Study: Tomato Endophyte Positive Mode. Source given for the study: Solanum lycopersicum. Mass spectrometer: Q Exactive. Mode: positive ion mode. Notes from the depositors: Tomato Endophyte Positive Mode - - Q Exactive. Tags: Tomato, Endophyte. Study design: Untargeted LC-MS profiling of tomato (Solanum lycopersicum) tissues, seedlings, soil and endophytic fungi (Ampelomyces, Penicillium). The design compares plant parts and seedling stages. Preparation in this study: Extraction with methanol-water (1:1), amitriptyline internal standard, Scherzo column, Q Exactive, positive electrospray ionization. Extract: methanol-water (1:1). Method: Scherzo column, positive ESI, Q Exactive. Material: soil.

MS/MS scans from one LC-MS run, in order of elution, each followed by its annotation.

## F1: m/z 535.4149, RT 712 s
81.070/0.162 C6H9+
95.086/0.152 C7H11+
169.101/0.208 C13H13+
183.117/0.229 C14H15+
195.117/0.155 C15H15+
197.133/0.173 C15H17+
209.133/0.142 C16H17+
223.149/0.120 C17H19+
517.405/0.805 C36H53O2+
535.415/1.000 C36H55O3+ precursor
ID: Level 3: related to the [M+H-H2O]+ ion of Panaxatriol, CC1(C)CCCC(C)(C2CCC3(C)C2C(O)CC2C4(C)CCC(O)C(C)(C)C4C(O)CC23C)O1, with +C6H4 (+76.0313 Da). Ion formula C36H55O3+. The scaffold is a hypothesis.

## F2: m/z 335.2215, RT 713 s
81.070/0.208 C6H9+
107.086/0.260 C8H11+
121.065/0.274 C8H9O+
125.096/0.249 C8H13O+
163.076/1.000 C10H11O2+
217.144/0.234 C11H21O4+
219.139/0.298 C14H19O2+
233.154/0.257 C15H21O2+
289.180/0.918 C18H25O3+
335.221/0.233 C20H31O4+ precursor
ID: The ion is C20H31O4+.

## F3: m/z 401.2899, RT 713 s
71.086/0.766 C5H11+
81.034/0.371 C5H5O+
81.070/0.627 C6H9+
83.086/0.458 C6H11+
85.029/0.390 C4H5O2+
85.101/0.551 C6H13+
95.086/1.000 C7H11+
109.101/0.473 C8H13+
127.039/0.318 C6H7O3+
239.237/0.513 C16H31O+
ID: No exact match. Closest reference: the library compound, CCCCCCCCCCCCCCCC(=O)OCC(O)c1oc(O)c(O)c1O ([M+H]+ 415.2690), shifted by -13.9793 (+H2 -O). So [M+H]+ of C22H40O6. The scaffold is a hypothesis.

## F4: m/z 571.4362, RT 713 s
81.070/0.583 C6H9+
93.070/0.427 C7H9+
95.086/0.575 C7H11+
105.070/0.430 C8H9+
119.086/0.490 C9H11+
131.086/0.397 C10H11+
145.101/0.421 C11H13+
459.348/0.706 C29H47O4+
553.426/1.000 C36H57O4+
571.437/0.383 C36H59O5+ precursor
ID: The ion is C36H59O5+.

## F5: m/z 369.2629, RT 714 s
79.055/0.533 C6H7+
81.070/0.942 C6H9+
93.070/0.530 C7H9+
95.086/0.512 C7H11+
107.086/0.530 C8H11+
121.101/0.511 C9H13+
123.081/0.458 C8H11O+
149.096/0.562 C10H13O+
193.122/0.896 C12H17O2+
291.195/1.000 C18H27O3+
ID: The ion is C21H37O5+. This ion alone may not settle the call.

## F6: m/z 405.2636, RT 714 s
81.070/0.601 C6H9+
93.070/0.538 C7H9+
95.086/0.473 C7H11+
105.070/0.527 C8H9+
119.086/0.449 C9H11+
131.086/0.490 C10H11+
145.101/0.417 C11H13+
369.243/0.651 C24H33O3+
387.253/0.442 C24H35O4+
405.265/1.000 C24H37O5+ precursor
ID: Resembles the [M+H]+ spectrum of Bufalin (CC12CCC(O)CC1CCC1C2CCC2(C)C(c3ccc(=O)oc3)CCC12O, m/z 387.2530); the precursor differs by +H2O. That gives C24H37O5+. Likely change: water added: a hydrated form, or a less dehydrated ion of the same compound. Treat the relationship as a lead only.

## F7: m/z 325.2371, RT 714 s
81.070/0.451 C6H9+
87.081/0.846 C5H11O+
93.070/0.352 C7H9+
95.049/0.514 C6H7O+
107.086/0.393 C8H11+
149.096/0.427 C10H13O+
163.112/0.361 C11H15O+
223.133/0.646 C13H19O3+
275.201/1.000 C18H27O2+
293.211/0.802 C18H29O3+
ID: The ion is C19H33O4+.

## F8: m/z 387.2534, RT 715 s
81.070/0.274 C6H9+
91.054/0.218 C7H7+
93.070/0.250 C7H9+
95.086/0.310 C7H11+
105.070/0.285 C8H9+
131.086/0.280 C10H11+
145.101/0.222 C11H13+
351.233/0.243 C24H31O2+
369.243/1.000 C24H33O3+
387.254/0.986 C24H35O4+ precursor
ID: The ion is C24H35O4+. Class: Steroids and steroid derivatives. Co-elutes with F6, which gives this ion as a fragment: possibly formed in the source.

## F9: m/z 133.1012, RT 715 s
79.055/0.042 C6H7+
89.002/0.017
91.054/0.448 C7H7+
93.070/0.019
95.049/0.016
98.007/0.017
103.054/0.017
105.070/1.000 C8H9+
131.086/0.064
133.101/0.720 C10H13+ precursor
ID: The ion is C10H13+.

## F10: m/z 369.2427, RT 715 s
79.055/0.128 C6H7+
81.070/0.219 C6H9+
93.070/0.136 C7H9+
95.086/0.144 C7H11+
105.070/0.128 C8H9+
131.086/0.117 C10H11+
143.086/0.135 C11H11+
145.101/0.120 C11H13+
351.232/0.314 C24H31O2+
369.243/1.000 C24H33O3+ precursor
ID: Ion formula probably C24H33O3+. May be an in-source fragment of F6.

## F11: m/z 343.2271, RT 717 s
93.070/0.650 C7H9+
95.049/0.578 C6H7O+
95.086/0.728 C7H11+
105.070/0.704 C8H9+
107.086/0.604 C8H11+
117.070/0.340 C9H9+
145.101/1.000 C11H13+
151.076/0.536 C9H11O2+
163.112/0.692 C11H15O+
343.227/0.821 C22H31O3+ precursor
ID: The ion is C22H31O3+.

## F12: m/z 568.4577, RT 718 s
81.070/0.297 C6H9+
84.081/0.162 C5H10N+
95.086/0.081 C7H11+
102.091/0.597 C5H12NO+
123.117/0.404 C9H15+
184.061/0.057 C8H10NO4+
311.294/0.696 C20H39O2+
368.353/1.000 C23H46NO2+
394.368/0.042 C25H48NO2+
568.458/0.706 C33H62NO6+ precursor
ID: The ion is C33H62NO6+.
